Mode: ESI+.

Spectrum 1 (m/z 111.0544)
54.032 5
56.049 7 C3H6N+ (loss of C2HNO)
58.066 4
81.044 26 C4H5N2+ (loss of CH2O)
82.052 100
83.059 17 C4H7N2+ (loss of CO)
Ion C5H7N2O+, likely [M+H]+ of C5H6N2O; structure open. Likely class: Azoles. It comes off at 4.4 min.
Chance of each structure for C5H6N2O [M+H]+: Imidazole-4-acetaldehyde, O=CCc1c[nH]cn1, p=0.49; not listed, p=0.51

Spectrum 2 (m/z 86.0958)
41.037 35 C3H5+ (loss of C2H7N)
42.034 44 C2H4N+ (loss of C3H8)
43.057 8
44.051 100 C2H6N+ (loss of C3H6)
56.050 87 C3H6N+ (loss of C2H6)
57.058 84
69.070 7 C5H9+ (loss of NH3)
70.065 39 C4H8N+ (loss of CH4)
Ion C5H12N+, likely [M+H]+ of C5H11N; structure open. It comes off at 4.3 min.

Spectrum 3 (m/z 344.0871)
87.041 14
89.059 5 C4H9O2+
98.983 100 CH4ClO3+
129.057 13
132.082 21 C9H10N+
154.047 14
174.995 15
178.091 5
198.984 42
326.074 7 C15H17ClNO5+ (loss of H2O)
The ion is C15H19ClNO6+. This ion alone may not settle the call. It comes off at 4.5 min.

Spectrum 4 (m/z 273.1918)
70.064 14 C4H8N+
112.087 16 C5H10N3+
130.097 15 C5H12N3O+
144.102 100 C7H14NO2+
The ion is C12H25N4O3+. Likely class: Carboxylic acids and derivatives. It comes off at 4.3 min.

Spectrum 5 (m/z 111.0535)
56.049 5 C3H6N+ (loss of C2HNO)
81.046 42 C4H5N2+ (loss of CH2O)
82.053 100
83.062 10 C4H7N2+ (loss of CO)
111.055 5 C5H7N2O+ precursor
Ion C5H7N2O+, likely [M+H]+ of C5H6N2O; structure open. Likely class: Azoles. It comes off at 4.5 min.
Chance of each structure for C5H6N2O [M+H]+: Imidazole-4-acetaldehyde, O=CCc1c[nH]cn1, p=0.49; not listed, p=0.51

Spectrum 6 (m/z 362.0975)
97.028 19 C5H5O2+
112.036 5
125.013 6 C7H6Cl+
140.068 14
143.058 11
154.041 100 C8H9ClN+
165.013 8
166.041 22 C9H9ClN+
168.057 18 C9H11ClN+
184.047 7 C4H10NO7+
196.053 65 C10H11ClNO+
200.046 39 C9H11ClNO2+
208.049 7
212.054 23 C9H10NO5+
232.056 14 C6H15ClNO6+
242.059 14 C11H13ClNO3+
262.070 10
278.062 8
280.074 33 C14H15ClNO3+ (loss of CH6O4)
298.084 61 C14H17ClNO4+ (loss of CH2O2 + H2O)
326.081 65 C15H17ClNO5+ (loss of 2 H2O)
344.091 23 C15H19ClNO6+ (loss of H2O)
Ion C15H21ClNO7+, likely [M+H]+ of C15H20ClNO7; structure open. It comes off at 4.5 min.
Chance of each structure for C15H20ClNO7 [M+H]+: O=C(O)C(Cc1ccc(Cl)cc1)NCC1(O)OC(CO)C(O)C1O (in silico), p=0.06; O=C(O)C(Cc1ccc(Cl)cc1)NCC1(O)OCC(O)C(O)C1O (in silico), p=0.04; not listed, p=0.90

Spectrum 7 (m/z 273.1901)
70.064 11 C4H8N+
104.106 18 C5H14NO+
112.086 7 C5H10N3+
130.096 10 C5H12N3O+
144.101 100 C7H14NO2+
158.119 5
The ion is C12H25N4O3+. Likely class: Carboxylic acids and derivatives. It comes off at 4.3 min.

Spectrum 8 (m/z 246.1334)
84.080 100 C5H10N+
85.029 5 C4H5O2+
112.076 7 C6H10NO+
127.036 8
156.101 12 C8H14NO2+ (loss of C3H6O3)
186.111 12 C9H16NO3+ (loss of C2H4O2)
228.123 18 C11H18NO4+ (loss of H2O)
The ion is C11H20NO5+. It comes off at 4.0 min.

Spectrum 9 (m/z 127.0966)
41.038 11 C3H5+ (loss of C2H6N4)
42.017 6
43.028 54
59.048 9
68.048 53 C4H6N+ (loss of CH5N3)
81.043 9 C4H5N2+ (loss of CH6N2)
82.048 6
85.075 100 C4H9N2+ (loss of CH2N2)
110.074 5
Ion C5H11N4+, likely [M+H]+ of C5H10N4; structure open. Likely class: Organonitrogen compounds. It comes off at 4.4 min.
Chance of each structure for C5H10N4 [M+H]+: 2-(3-cyanopropyl)guanidine, N#CCCCN=C(N)N, p=0.37; CC1CC=NN1C(=N)N (in silico), p=0.03; not listed, p=0.60

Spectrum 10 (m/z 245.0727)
83.997 4
84.043 16
85.075 3 C4H9N2+
86.097 7 C5H12N+
102.007 5
102.967 6
118.085 57 C5H12NO2+
119.089 20
125.033 10
130.049 6 C5H8NO3+
132.063 8 C5H10NO3+
143.033 9 C6H7O4+
144.106 10
145.106 3
228.051 3
245.074 100 C7H14N2NaO6+ precursor
Ion C7H14N2NaO6+, likely [M+Na]+ of C7H14N2O6; structure open. Likely class: Organooxygen compounds. This ion alone may not settle the call. It comes off at 4.5 min.

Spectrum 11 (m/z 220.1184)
41.040 11 C3H5+
43.017 23 C2H3O+
57.070 35 C4H9+
67.054 39 C5H7+
69.069 11 C5H9+
70.029 24 C3H4NO+
72.044 35 C3H6NO+
73.026 24 C3H5O2+
74.024 26 C2H4NO2+
81.067 12
85.065 38 C5H9O+
86.099 18
90.054 100 C3H8NO2+
95.049 27 C6H7O+
98.021 38 C4H4NO2+
103.073 10
113.061 16
124.073 33
124.081 11
136.111 8
142.084 30 C7H12NO2+ (loss of C2H6O3)
157.073 29
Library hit: pantothenic acid; C9H17NO5; [M+H]+; CC(C)(CO)C(O)C(=O)NCCC(=O)O. Belongs to Organooxygen compounds. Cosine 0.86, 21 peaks. It comes off at 4.4 min.

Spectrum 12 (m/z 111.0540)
54.036 9
55.040 8
56.052 14
81.045 71 C4H5N2+ (loss of CH2O)
82.053 100
83.060 11 C4H7N2+ (loss of CO)
84.079 5
Ion C5H7N2O+, likely [M+H]+ of C5H6N2O; structure open. Likely class: Azoles. It comes off at 4.4 min.
Chance of each structure for C5H6N2O [M+H]+: Imidazole-4-acetaldehyde, O=CCc1c[nH]cn1, p=0.49; not listed, p=0.51

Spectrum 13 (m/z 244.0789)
58.064 9 C3H8N+
82.997 24 H3O5+
84.080 9 C5H10N+
85.027 11
85.072 9
98.988 9
101.007 20
102.053 9 C4H8NO2+
103.052 7
107.049 8 C7H7O+
111.004 15 C3H4NaO3+
112.052 26
114.089 6
118.085 100 C5H12NO2+
124.024 17 C2H6NO5+
127.095 11
142.086 68 C7H12NO2+
143.026 34
143.056 5
Ion C8H15NNaO6+, likely [M+Na]+ of C8H15NO6; structure open. Likely class: Organooxygen compounds. This ion alone may not settle the call. It comes off at 4.1 min.

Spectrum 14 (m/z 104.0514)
44.049 18 C2H6N+ (loss of C2H4S)
45.034 35
45.057 8
58.065 53 C3H8N+ (loss of CH2S)
59.072 4
60.080 100 C3H10N+ (loss of CS)
Ion C4H10NS+, likely [M+H]+ of C4H9NS; structure open. It comes off at 4.4 min.
Chance of each structure for C4H9NS [M+H]+: Thiomorpholine, C1CSCCN1, p=0.32; 2-methyl-1,3-thiazolidine, CC1NCCS1, p=0.05; not listed, p=0.63

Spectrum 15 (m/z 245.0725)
82.995 17 H3O5+
83.999 9
84.043 44
85.077 6 C4H9N2+
86.058 16 C4H8NO+
86.094 14
102.007 19
111.002 20
112.004 16
118.086 100 C5H12NO2+
119.089 53
125.026 7
128.092 14
130.052 21
132.066 29 C5H10NO3+
142.086 7
165.073 12
199.087 79
Ion C7H14N2NaO6+, likely [M+Na]+ of C7H14N2O6; structure open. Likely class: Organooxygen compounds. This ion alone may not settle the call. It comes off at 4.5 min.

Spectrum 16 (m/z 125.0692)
43.039 4
81.045 45 C4H5N2+ (loss of C2H4O)
83.049 23 C5H7O+ (loss of CH2N2)
83.997 11
95.060 69 C5H7N2+ (loss of CH2O)
96.067 100
97.073 24
125.068 7
Ion C6H9N2O+, likely [M+H]+ of C6H8N2O; structure open. Likely class: Azoles. It comes off at 4.5 min.
Chance of each structure for C6H8N2O [M+H]+: 2-(3-methylimidazol-4-yl)acetaldehyde, Cn1cncc1CC=O, p=0.20; Cn1cnc(CC=O)c1, p=0.19; 4-methylpyrazine-1-carbaldehyde, CN1C=CN(C=O)C=C1, p=0.03; not listed, p=0.58

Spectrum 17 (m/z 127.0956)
41.038 8 C3H5+ (loss of C2H6N4)
43.029 25
44.050 6 C2H6N+ (loss of C3H5N3)
59.048 8
60.057 6
68.049 100 C4H6N+ (loss of CH5N3)
81.045 19 C4H5N2+ (loss of CH6N2)
85.076 89 C4H9N2+ (loss of CH2N2)
109.037 9
110.069 7
Ion C5H11N4+, likely [M+H]+ of C5H10N4; structure open. Likely class: Organonitrogen compounds. It comes off at 4.5 min.
Chance of each structure for C5H10N4 [M+H]+: 2-(3-cyanopropyl)guanidine, N#CCCCN=C(N)N, p=0.37; CC1CC=NN1C(=N)N (in silico), p=0.03; not listed, p=0.60

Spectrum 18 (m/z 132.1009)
41.039 5 C3H5+ (loss of C3H9NO2)
43.054 12 C3H7+ (loss of C3H7NO2)
44.048 15 C2H6N+ (loss of C4H8O2)
58.064 100 C3H8N+ (loss of C3H6O2)
86.096 10 C5H12N+ (loss of CH2O2)
132.102 8 C6H14NO2+ precursor
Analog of 1-(dimethylamino)cyclopropanecarboxylic acid (CN(C)C1(C(=O)O)CC1); mass difference +2.0157, +H2. Formula C6H13NO2, [M+H]+. Likely change: two more hydrogens (a reduced form). The link is tentative. It comes off at 4.1 min.

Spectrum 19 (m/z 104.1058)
44.050 29 C2H6N+ (loss of C3H8O)
45.035 41 C2H5O+ (loss of C3H9N)
58.065 76 C3H8N+ dimethyliminium
59.073 9
60.081 100 C3H10N+ protonated trimethylamine
104.108 21 C5H14NO+ precursor
Choline, C5H14NO, [M]+, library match (level 2). SMILES C[N+](C)(C)CCO. Compound class: Organonitrogen compounds. It comes off at 4.3 min.

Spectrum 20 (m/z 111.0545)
56.048 5 C3H6N+ (loss of C2HNO)
81.043 47 C4H5N2+ (loss of CH2O)
82.052 100
83.060 20 C4H7N2+ (loss of CO)
Ion C5H7N2O+, likely [M+H]+ of C5H6N2O; structure open. Likely class: Azoles. It comes off at 4.0 min.
Chance of each structure for C5H6N2O [M+H]+: Imidazole-4-acetaldehyde, O=CCc1c[nH]cn1, p=0.49; not listed, p=0.51

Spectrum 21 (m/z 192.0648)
77.041 6
91.053 7 C7H7+
94.067 6
99.007 8 C4H3O3+ (loss of C6H7N)
103.052 9 C8H7+ (loss of C2H3NO3)
104.049 13 C7H6N+ (loss of C3H4O3)
120.047 8
132.045 17 C8H6NO+ (loss of C2H4O2)
146.060 100 C9H8NO+ (loss of CH2O2)
174.055 6 C10H8NO2+ (loss of H2O)
The ion is C10H10NO3+. It comes off at 4.0 min.

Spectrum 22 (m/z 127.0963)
41.039 12 C3H5+ (loss of C2H6N4)
43.028 88
44.049 11 C2H6N+ (loss of C3H5N3)
58.064 17 C3H8N+ (loss of C2H3N3)
59.045 9
68.048 100 C4H6N+ (loss of CH5N3)
85.075 89 C4H9N2+ (loss of CH2N2)
110.069 18 C5H8N3+ (loss of NH3)
Ion C5H11N4+, likely [M+H]+ of C5H10N4; structure open. Likely class: Organonitrogen compounds. It comes off at 4.2 min.
Chance of each structure for C5H10N4 [M+H]+: 2-(3-cyanopropyl)guanidine, N#CCCCN=C(N)N, p=0.37; CC1CC=NN1C(=N)N (in silico), p=0.03; not listed, p=0.60

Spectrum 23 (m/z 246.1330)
84.080 100 C5H10N+
85.027 7 C4H5O2+
112.052 4
118.085 4 C5H12NO2+
126.091 5 C7H12NO+
156.101 5 C8H14NO2+ (loss of C3H6O3)
228.122 20 C11H18NO4+ (loss of H2O)
246.134 26 C11H20NO5+ precursor
The ion is C11H20NO5+. It comes off at 4.1 min.

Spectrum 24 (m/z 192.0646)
69.070 12
86.096 42
91.054 25 C7H7+
94.062 14
99.005 14 C4H3O3+ (loss of C6H7N)
104.049 23 C7H6N+ (loss of C3H4O3)
107.075 18
118.062 6
118.086 19
132.047 16
146.061 100 C9H8NO+ (loss of CH2O2)
149.115 4
162.052 13
174.059 23
175.047 5
Ion C10H10NO3+, likely [M+H]+ of C10H9NO3; structure open. It comes off at 4.1 min.

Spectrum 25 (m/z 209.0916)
74.023 14 C2H4NO2+
77.038 5 C6H5+ phenyl
91.052 12 C7H7+
94.065 47 C6H8N+
99.006 9 C4H3O3+
104.049 9 C7H6N+
118.064 53 C8H8N+ (loss of C2H5NO3)
120.043 41 C7H6NO+ (loss of C3H7NO2)
128.049 5 C9H6N+ (loss of CH7NO3)
132.044 30 C8H6NO+ (loss of C2H7NO2)
136.075 14 C8H10NO+ (loss of C2H3NO2)
146.060 100 C9H8NO+ (loss of CH5NO2)
150.055 6 C8H8NO2+ (loss of C2H5NO)
174.054 23 C10H8NO2+ (loss of H2O + NH3)
C10H12N2O3, seen as [M+H]+. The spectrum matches Kynurenine, Nc1ccccc1C(=O)CC(N)C(=O)O (MSI level 2). Belongs to Organic oxygen compounds / Organooxygen compounds. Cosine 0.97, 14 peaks. It comes off at 4.1 min.

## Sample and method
Study design: Metabolites in vinegar were profiled by UPLC-QTOF-MS.
Preparation in this study: UPLC-QTOF-MS of vinegar, positive mode.
This injection: run type: pooled QC; method: positive mode UPLC-QTOF
Dataset: Analysis of metabolites in vinegar using UPLC-Qtof-MS
